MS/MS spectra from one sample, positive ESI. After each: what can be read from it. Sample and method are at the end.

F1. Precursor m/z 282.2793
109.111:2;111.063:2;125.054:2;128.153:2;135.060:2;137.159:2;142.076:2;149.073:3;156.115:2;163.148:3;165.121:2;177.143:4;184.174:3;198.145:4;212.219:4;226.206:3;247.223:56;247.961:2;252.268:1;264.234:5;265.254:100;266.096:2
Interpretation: The ion is C18H36NO+. Confidence 0.98. Elutes at 26.7 min.
Peak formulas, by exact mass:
265.254 C18H33O+ (loss of NH3)

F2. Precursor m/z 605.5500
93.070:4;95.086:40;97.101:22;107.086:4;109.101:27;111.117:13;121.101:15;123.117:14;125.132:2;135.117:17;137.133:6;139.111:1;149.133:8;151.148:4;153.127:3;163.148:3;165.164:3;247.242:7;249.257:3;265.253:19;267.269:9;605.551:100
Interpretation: The ion is C39H73O4+. Class: Glycerolipids. Confidence 1.00. Elutes at 27.0 min.
Peak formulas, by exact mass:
605.551 C39H73O4+ precursor
267.269 C18H35O+
265.253 C18H33O+
249.257 C18H33+
247.242 C18H31+
165.164 C12H21+
163.148 C12H19+
153.127 C10H17O+
151.148 C11H19+
149.133 C11H17+
137.133 C10H17+
135.117 C10H15+
125.132 C9H17+
123.117 C9H15+
121.101 C9H13+
111.117 C8H15+
109.101 C8H13+
107.086 C8H11+
97.101 C7H13+
95.086 C7H11+
93.070 C7H9+

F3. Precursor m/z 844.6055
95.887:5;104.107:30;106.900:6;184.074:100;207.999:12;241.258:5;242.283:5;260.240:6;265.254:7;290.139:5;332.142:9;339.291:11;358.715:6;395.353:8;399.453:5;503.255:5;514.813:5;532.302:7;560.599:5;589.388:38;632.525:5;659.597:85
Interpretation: phosphatidylserine; PS 40:2; C46H86NO10P; [M+H]+. Elutes at 27.1 min.
Peak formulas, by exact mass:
659.597 C43H79O4+
632.525 C39H70NO5+
589.388 C31H58O8P+
532.302 C26H47NO8P+
395.353 C25H47O3+
339.291 C21H39O3+
290.139 C16H20NO4+
265.254 C18H33O+

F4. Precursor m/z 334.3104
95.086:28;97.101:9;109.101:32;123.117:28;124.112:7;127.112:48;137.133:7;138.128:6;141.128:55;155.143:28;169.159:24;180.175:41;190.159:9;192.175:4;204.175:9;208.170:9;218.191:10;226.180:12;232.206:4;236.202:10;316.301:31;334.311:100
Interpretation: The ion is C22H40NO+. Confidence 0.96. Elutes at 27.6 min.
Peak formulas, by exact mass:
334.311 C22H40NO+ precursor
316.301 C22H38N+ (loss of H2O)
236.202 C15H26NO+ (loss of C7H14)
232.206 C16H26N+
218.191 C15H24N+
208.170 C13H22NO+
204.175 C14H22N+
192.175 C13H22N+
190.159 C13H20N+
180.175 C12H22N+
169.159 C11H21O+
155.143 C10H19O+
141.128 C9H17O+
138.128 C9H16N+
137.133 C10H17+
127.112 C8H15O+
124.112 C8H14N+
123.117 C9H15+
109.101 C8H13+
97.101 C7H13+
95.086 C7H11+

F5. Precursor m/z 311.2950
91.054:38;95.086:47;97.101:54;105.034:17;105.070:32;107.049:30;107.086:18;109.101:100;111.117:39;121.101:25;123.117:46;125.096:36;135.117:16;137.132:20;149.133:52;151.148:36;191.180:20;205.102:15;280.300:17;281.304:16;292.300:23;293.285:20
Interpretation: C20H39O2+; most likely C20H38O2 as [M+H]+. No structure assigned. Confidence 0.84. Elutes at 27.7 min.
Peak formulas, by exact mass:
293.285 C20H37O+ (loss of H2O)
151.148 C11H19+
149.133 C11H17+
137.132 C10H17+
135.117 C10H15+
125.096 C8H13O+
123.117 C9H15+
121.101 C9H13+
111.117 C8H15+
109.101 C8H13+
107.086 C8H11+
105.070 C8H9+
97.101 C7H13+
95.086 C7H11+
91.054 C7H7+

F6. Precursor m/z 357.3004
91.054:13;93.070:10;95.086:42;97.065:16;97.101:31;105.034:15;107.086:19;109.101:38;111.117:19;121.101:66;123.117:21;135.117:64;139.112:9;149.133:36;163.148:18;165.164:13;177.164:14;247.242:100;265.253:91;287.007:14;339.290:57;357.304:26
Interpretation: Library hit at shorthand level: MG 18:1 | C21H40O4 | [M+H]+. Class: monoacylglycerol. Elutes at 27.8 min.
Peak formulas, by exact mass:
357.304 C21H41O4+ precursor
339.290 C21H39O3+ (loss of H2O)
265.253 C18H33O+ (loss of C3H8O3)
247.242 C18H31+
177.164 C13H21+
165.164 C12H21+
163.148 C12H19+
149.133 C11H17+
139.112 C9H15O+
135.117 C10H15+
123.117 C9H15+
121.101 C9H13+
111.117 C8H15+
109.101 C8H13+
107.086 C8H11+
97.101 C7H13+
97.065 C6H9O+
95.086 C7H11+
93.070 C7H9+

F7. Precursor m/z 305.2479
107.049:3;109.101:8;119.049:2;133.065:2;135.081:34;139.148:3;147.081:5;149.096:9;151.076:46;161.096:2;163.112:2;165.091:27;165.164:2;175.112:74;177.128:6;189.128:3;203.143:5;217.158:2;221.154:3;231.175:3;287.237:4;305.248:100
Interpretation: The ion is C20H33O2+. Confidence 1.00. Elutes at 27.9 min.
Peak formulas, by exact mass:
305.248 C20H33O2+ precursor
287.237 C20H31O+ (loss of H2O)
221.154 C14H21O2+ (loss of C6H12)
203.143 C14H19O+
189.128 C13H17O+
177.128 C12H17O+
175.112 C12H15O+
165.091 C10H13O2+
151.076 C9H11O2+
149.096 C10H13O+
147.081 C10H11O+
135.081 C9H11O+
109.101 C8H13+

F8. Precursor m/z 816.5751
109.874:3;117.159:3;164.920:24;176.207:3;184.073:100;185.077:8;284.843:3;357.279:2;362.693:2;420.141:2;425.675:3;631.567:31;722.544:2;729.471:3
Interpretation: [M+H]+ of PS 38:2, C44H82NO10P (rule-based lipid annotation). Elutes at 27.9 min.
Peak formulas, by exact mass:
631.567 C41H75O4+

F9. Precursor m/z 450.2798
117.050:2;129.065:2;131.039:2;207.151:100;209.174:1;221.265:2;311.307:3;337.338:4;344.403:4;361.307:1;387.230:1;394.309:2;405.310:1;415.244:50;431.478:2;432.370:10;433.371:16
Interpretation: No confident match or formula. Elutes at 28.0 min.

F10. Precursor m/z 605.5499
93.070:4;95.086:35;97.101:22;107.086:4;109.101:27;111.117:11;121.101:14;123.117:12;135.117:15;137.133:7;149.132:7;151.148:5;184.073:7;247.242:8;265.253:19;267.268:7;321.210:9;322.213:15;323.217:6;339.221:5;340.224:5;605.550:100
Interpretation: C39H73O4+; most likely C39H74O5 as [M+H-H2O]+. No structure assigned. Class: Glycerolipids. Confidence 0.92. Elutes at 28.0 min.
Peak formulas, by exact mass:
605.550 C39H73O4+ precursor
267.268 C18H35O+
265.253 C18H33O+
247.242 C18H31+
184.073 C9H12O4+•
151.148 C11H19+
149.132 C11H17+
137.133 C10H17+
135.117 C10H15+
123.117 C9H15+
121.101 C9H13+
111.117 C8H15+
109.101 C8H13+
107.086 C8H11+
97.101 C7H13+
95.086 C7H11+
93.070 C7H9+

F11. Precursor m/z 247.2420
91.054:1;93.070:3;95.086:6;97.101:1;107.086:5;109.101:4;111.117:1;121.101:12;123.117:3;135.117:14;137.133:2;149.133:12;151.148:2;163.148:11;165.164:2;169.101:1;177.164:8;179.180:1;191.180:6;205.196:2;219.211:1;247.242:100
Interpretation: The ion is C18H31+. Confidence 1.00. Elutes at 28.6 min.
Peak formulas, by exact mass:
247.242 C18H31+ precursor
219.211 C16H27+ (loss of C2H4)
205.196 C15H25+ (loss of C3H6)
191.180 C14H23+ (loss of C4H8)
179.180 C13H23+ (loss of C5H8)
177.164 C13H21+ (loss of C5H10)
165.164 C12H21+ (loss of C6H10)
163.148 C12H19+ (loss of C6H12)
151.148 C11H19+ (loss of C7H12)
149.133 C11H17+ (loss of C7H14)
137.133 C10H17+
135.117 C10H15+
123.117 C9H15+
121.101 C9H13+
111.117 C8H15+
109.101 C8H13+
107.086 C8H11+
97.101 C7H13+
95.086 C7H11+
93.070 C7H9+
91.054 C7H7+

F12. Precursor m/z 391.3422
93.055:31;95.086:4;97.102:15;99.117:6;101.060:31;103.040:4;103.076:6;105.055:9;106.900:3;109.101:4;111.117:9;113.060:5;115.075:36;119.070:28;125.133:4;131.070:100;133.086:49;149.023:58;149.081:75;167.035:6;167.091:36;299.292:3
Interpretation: C22H47O5+; most likely C22H46O5 as [M+H]+. No structure assigned. Confidence 0.97. Elutes at 28.7 min.
Possible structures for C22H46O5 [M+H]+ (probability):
CC(C)CCCC(C)CCCC(C)CCCOCC(O)COCC(O)CO 0.26
3-(3-hexadecoxy-2-hydroxypropoxy)propane-1,2-diol, CCCCCCCCCCCCCCCCOCC(O)COCC(O)CO 0.14
none of these 0.60
Peak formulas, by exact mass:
167.091 C6H15O5+
149.081 C6H13O4+
131.070 C6H11O3+
125.133 C9H17+
119.070 C5H11O3+
115.075 C6H11O2+
113.060 C6H9O2+
111.117 C8H15+
109.101 C8H13+
105.055 C4H9O3+
103.076 C5H11O2+
101.060 C5H9O2+
99.117 C7H15+
97.102 C7H13+
95.086 C7H11+
93.055 C3H9O3+

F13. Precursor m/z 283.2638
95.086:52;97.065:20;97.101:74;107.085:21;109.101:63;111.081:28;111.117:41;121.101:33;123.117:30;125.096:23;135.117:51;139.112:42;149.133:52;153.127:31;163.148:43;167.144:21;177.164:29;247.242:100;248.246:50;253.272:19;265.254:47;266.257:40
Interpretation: C18H35O2+; most likely C18H34O2 as [M+H]+. No structure assigned. Confidence 0.73. Elutes at 28.8 min.
Peak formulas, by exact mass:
265.254 C18H33O+ (loss of H2O)
247.242 C18H31+ (loss of 2 H2O)
167.144 C11H19O+
153.127 C10H17O+
149.133 C11H17+
139.112 C9H15O+
135.117 C10H15+
125.096 C8H13O+
123.117 C9H15+
121.101 C9H13+
111.117 C8H15+
111.081 C7H11O+
109.101 C8H13+
107.085 C8H11+
97.101 C7H13+
97.065 C6H9O+
95.086 C7H11+

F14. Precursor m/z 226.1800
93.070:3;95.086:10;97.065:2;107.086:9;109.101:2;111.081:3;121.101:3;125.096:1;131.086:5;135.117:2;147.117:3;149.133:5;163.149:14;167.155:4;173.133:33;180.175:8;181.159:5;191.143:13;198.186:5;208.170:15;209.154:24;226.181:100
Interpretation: The ion is C13H24NO2+. Confidence 1.00. Elutes at 28.8 min.
Peak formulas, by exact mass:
226.181 C13H24NO2+ precursor
209.154 C13H21O2+ (loss of NH3)
208.170 C13H22NO+ (loss of H2O)
198.186 C12H24NO+ (loss of CO)
191.143 C13H19O+ (loss of H2O + NH3)
181.159 C12H21O+ (loss of CH3NO)
180.175 C12H22N+ (loss of CH2O2)
173.133 C13H17+ (loss of 2 H2O + NH3)
163.149 C12H19+ (loss of CH5NO2)
149.133 C11H17+ (loss of C2H7NO2)
147.117 C11H15+ (loss of C2H9NO2)
135.117 C10H15+ (loss of C3H9NO2)
131.086 C10H11+ (loss of C3H13NO2)
125.096 C8H13O+
121.101 C9H13+
111.081 C7H11O+
109.101 C8H13+
107.086 C8H11+
97.065 C6H9O+
95.086 C7H11+
93.070 C7H9+

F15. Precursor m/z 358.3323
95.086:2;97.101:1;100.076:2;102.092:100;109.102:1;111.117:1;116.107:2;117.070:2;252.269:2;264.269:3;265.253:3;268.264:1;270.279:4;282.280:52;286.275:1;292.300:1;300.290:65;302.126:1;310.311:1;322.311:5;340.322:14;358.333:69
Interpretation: C21H44NO3+; most likely C21H43NO3 as [M+H]+. No structure assigned. Confidence 0.73. Elutes at 28.8 min.
Possible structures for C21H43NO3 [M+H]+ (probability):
CCCCCCCCCCCCCCC1OC(C)(C)OC1C(N)CO 0.14
CCCCCCCCCCCCCCC(O)C1OC(C)(C)OCC1N 0.06
none of these 0.80
Peak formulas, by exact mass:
358.333 C21H44NO3+ precursor
340.322 C21H42NO2+ (loss of H2O)
322.311 C21H40NO+ (loss of 2 H2O)
300.290 C18H38NO2+ (loss of C3H6O)
282.280 C18H36NO+ (loss of C3H8O2)
102.092 C5H12NO+

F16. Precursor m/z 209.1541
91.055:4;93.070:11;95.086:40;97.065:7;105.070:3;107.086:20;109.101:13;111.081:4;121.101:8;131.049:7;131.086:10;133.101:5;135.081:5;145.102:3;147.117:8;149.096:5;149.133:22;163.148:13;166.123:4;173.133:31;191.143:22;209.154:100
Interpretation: The ion is C13H21O2+. Confidence 1.00. Elutes at 28.8 min.
Peak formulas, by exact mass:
209.154 C13H21O2+ precursor
191.143 C13H19O+ (loss of H2O)
173.133 C13H17+ (loss of 2 H2O)
163.148 C12H19+ (loss of CH2O2)
149.133 C11H17+ (loss of C2H4O2)
149.096 C10H13O+ (loss of C3H8O)
147.117 C11H15+ (loss of C2H6O2)
145.102 C11H13+ (loss of C2H8O2)
135.081 C9H11O+ (loss of C4H10O)
133.101 C10H13+ (loss of C3H8O2)
131.086 C10H11+ (loss of C3H10O2)
121.101 C9H13+ (loss of C4H8O2)
111.081 C7H11O+ (loss of C6H10O)
109.101 C8H13+
107.086 C8H11+
105.070 C8H9+
97.065 C6H9O+
95.086 C7H11+
93.070 C7H9+
91.055 C7H7+

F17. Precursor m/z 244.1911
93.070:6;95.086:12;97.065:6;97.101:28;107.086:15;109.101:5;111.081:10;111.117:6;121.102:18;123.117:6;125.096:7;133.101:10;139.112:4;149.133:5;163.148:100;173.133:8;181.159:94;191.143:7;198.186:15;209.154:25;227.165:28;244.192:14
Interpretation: The ion is C13H26NO3+. Confidence 1.00. Elutes at 28.9 min.
Peak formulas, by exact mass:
244.192 C13H26NO3+ precursor
227.165 C13H23O3+ (loss of NH3)
209.154 C13H21O2+ (loss of H2O + NH3)
198.186 C12H24NO+ (loss of CH2O2)
191.143 C13H19O+ (loss of 2 H2O + NH3)
181.159 C12H21O+ (loss of CH5NO2)
173.133 C13H17+ (loss of H9NO3)
163.148 C12H19+ (loss of CH7NO3)
149.133 C11H17+ (loss of C2H9NO3)
133.101 C10H13+
125.096 C8H13O+
123.117 C9H15+
121.102 C9H13+
111.117 C8H15+
111.081 C7H11O+
109.101 C8H13+
107.086 C8H11+
97.101 C7H13+
97.065 C6H9O+
95.086 C7H11+
93.070 C7H9+

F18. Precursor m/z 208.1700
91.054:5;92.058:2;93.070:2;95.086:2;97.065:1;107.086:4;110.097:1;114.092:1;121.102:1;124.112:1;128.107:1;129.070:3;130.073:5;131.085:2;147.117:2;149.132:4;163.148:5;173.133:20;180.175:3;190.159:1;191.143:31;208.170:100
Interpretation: The ion is C13H22NO+. Confidence 0.99. Elutes at 28.9 min.
Peak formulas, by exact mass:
208.170 C13H22NO+ precursor
191.143 C13H19O+ (loss of NH3)
180.175 C12H22N+ (loss of CO)
173.133 C13H17+ (loss of H2O + NH3)
163.148 C12H19+ (loss of CH3NO)
149.132 C11H17+ (loss of C2H5NO)
147.117 C11H15+ (loss of C2H7NO)
131.085 C10H11+ (loss of C3H11NO)
107.086 C8H11+
95.086 C7H11+
93.070 C7H9+
91.054 C7H7+

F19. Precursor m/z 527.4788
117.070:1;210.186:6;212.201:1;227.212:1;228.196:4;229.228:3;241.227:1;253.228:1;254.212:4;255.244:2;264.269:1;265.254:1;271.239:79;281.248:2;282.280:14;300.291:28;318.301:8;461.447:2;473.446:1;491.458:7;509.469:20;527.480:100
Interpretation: C31H63N2O4+; most likely C31H62N2O4 as [M+H]+. No structure assigned. Confidence 0.76. Elutes at 29.0 min.
Peak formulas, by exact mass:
527.480 C31H63N2O4+ precursor
509.469 C31H61N2O3+ (loss of H2O)
491.458 C31H59N2O2+ (loss of 2 H2O)
318.301 C18H40NO3+
300.291 C18H38NO2+
282.280 C18H36NO+
271.239 C15H31N2O2+
254.212 C15H28NO2+
228.196 C13H26NO2+
210.186 C13H24NO+

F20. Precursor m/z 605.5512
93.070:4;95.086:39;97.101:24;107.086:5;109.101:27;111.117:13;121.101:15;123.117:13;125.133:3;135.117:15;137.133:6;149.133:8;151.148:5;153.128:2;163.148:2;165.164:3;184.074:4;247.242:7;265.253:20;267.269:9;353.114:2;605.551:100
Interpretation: C39H73O4+; most likely C39H74O5 as [M+H-H2O]+. No structure assigned. Class: Glycerolipids. Confidence 0.95. Elutes at 29.0 min.
Peak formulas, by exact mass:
605.551 C39H73O4+ precursor
267.269 C18H35O+
265.253 C18H33O+
247.242 C18H31+
184.074 C9H12O4+•
165.164 C12H21+
163.148 C12H19+
153.128 C10H17O+
151.148 C11H19+
149.133 C11H17+
137.133 C10H17+
135.117 C10H15+
125.133 C9H17+
123.117 C9H15+
121.101 C9H13+
111.117 C8H15+
109.101 C8H13+
107.086 C8H11+
97.101 C7H13+
95.086 C7H11+
93.070 C7H9+

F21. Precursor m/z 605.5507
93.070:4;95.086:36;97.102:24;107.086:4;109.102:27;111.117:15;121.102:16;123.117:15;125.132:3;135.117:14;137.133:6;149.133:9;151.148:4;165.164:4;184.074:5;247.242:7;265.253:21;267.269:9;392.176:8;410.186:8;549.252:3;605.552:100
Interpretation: C39H73O4+; most likely C39H74O5 as [M+H-H2O]+. No structure assigned. Class: Glycerolipids. Confidence 0.93. Elutes at 30.2 min.
Peak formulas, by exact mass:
605.552 C39H73O4+ precursor
267.269 C18H35O+
265.253 C18H33O+
247.242 C18H31+
184.074 C9H12O4+•
165.164 C12H21+
151.148 C11H19+
149.133 C11H17+
137.133 C10H17+
135.117 C10H15+
125.132 C9H17+
123.117 C9H15+
121.102 C9H13+
111.117 C8H15+
109.102 C8H13+
107.086 C8H11+
97.102 C7H13+
95.086 C7H11+
93.070 C7H9+

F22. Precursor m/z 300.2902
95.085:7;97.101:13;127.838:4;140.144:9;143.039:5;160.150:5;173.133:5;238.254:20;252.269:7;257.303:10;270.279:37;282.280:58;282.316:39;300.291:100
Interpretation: C18H38NO2+; most likely C18H37NO2 as [M+H]+. No structure assigned. Confidence 0.96. Elutes at 30.3 min.
Peak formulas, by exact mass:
300.291 C18H38NO2+ precursor
282.280 C18H36NO+ (loss of H2O)
270.279 C17H36NO+ (loss of CH2O)
252.269 C17H34N+ (loss of CH4O2)
238.254 C16H32N+ (loss of C2H6O2)
140.144 C9H18N+
97.101 C7H13+
95.085 C7H11+

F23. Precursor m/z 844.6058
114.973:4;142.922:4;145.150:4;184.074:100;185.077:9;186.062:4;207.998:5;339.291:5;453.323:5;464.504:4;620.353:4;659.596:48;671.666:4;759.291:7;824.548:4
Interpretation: Level 3: PS 40:2 | C46H86NO10P | [M+H]+. Sum composition; the individual chains are not resolved. Elutes at 30.5 min.
Peak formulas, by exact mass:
659.596 C43H79O4+
453.323 C26H45O6+
339.291 C21H39O3+
186.062 C4H12NO7+

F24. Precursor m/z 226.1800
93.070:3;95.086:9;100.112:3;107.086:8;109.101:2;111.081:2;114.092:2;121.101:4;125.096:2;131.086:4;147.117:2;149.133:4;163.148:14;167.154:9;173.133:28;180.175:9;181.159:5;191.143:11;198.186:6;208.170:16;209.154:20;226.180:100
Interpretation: The ion is C13H24NO2+. Confidence 1.00. Elutes at 30.7 min.
Peak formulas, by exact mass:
226.180 C13H24NO2+ precursor
209.154 C13H21O2+ (loss of NH3)
208.170 C13H22NO+ (loss of H2O)
198.186 C12H24NO+ (loss of CO)
191.143 C13H19O+ (loss of H2O + NH3)
181.159 C12H21O+ (loss of CH3NO)
180.175 C12H22N+ (loss of CH2O2)
173.133 C13H17+ (loss of 2 H2O + NH3)
163.148 C12H19+ (loss of CH5NO2)
149.133 C11H17+ (loss of C2H7NO2)
147.117 C11H15+ (loss of C2H9NO2)
131.086 C10H11+ (loss of C3H13NO2)
125.096 C8H13O+
121.101 C9H13+
114.092 C6H12NO+
111.081 C7H11O+
109.101 C8H13+
107.086 C8H11+
100.112 C6H14N+
95.086 C7H11+
93.070 C7H9+

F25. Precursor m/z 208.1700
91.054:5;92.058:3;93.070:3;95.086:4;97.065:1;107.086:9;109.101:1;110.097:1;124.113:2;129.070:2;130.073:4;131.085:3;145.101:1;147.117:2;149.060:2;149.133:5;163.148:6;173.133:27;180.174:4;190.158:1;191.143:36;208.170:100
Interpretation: The ion is C13H22NO+. Confidence 0.99. Elutes at 31.0 min.
Peak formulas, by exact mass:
208.170 C13H22NO+ precursor
191.143 C13H19O+ (loss of NH3)
180.174 C12H22N+ (loss of CO)
173.133 C13H17+ (loss of H2O + NH3)
163.148 C12H19+ (loss of CH3NO)
149.133 C11H17+ (loss of C2H5NO)
147.117 C11H15+ (loss of C2H7NO)
131.085 C10H11+ (loss of C3H11NO)
124.113 C8H14N+ (loss of C5H8O)
107.086 C8H11+
95.086 C7H11+
93.070 C7H9+
91.054 C7H7+

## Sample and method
Organism: Homo sapiens
Mass spectrometer: LTQ Orbitrap Velos
Method: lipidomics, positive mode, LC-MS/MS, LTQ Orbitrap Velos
Treatment: icMERS-CoV infection
Extract: MPLEx chloroform/methanol, lipid phase
Time: 48 h
Material: primary human airway epithelial cells
Study: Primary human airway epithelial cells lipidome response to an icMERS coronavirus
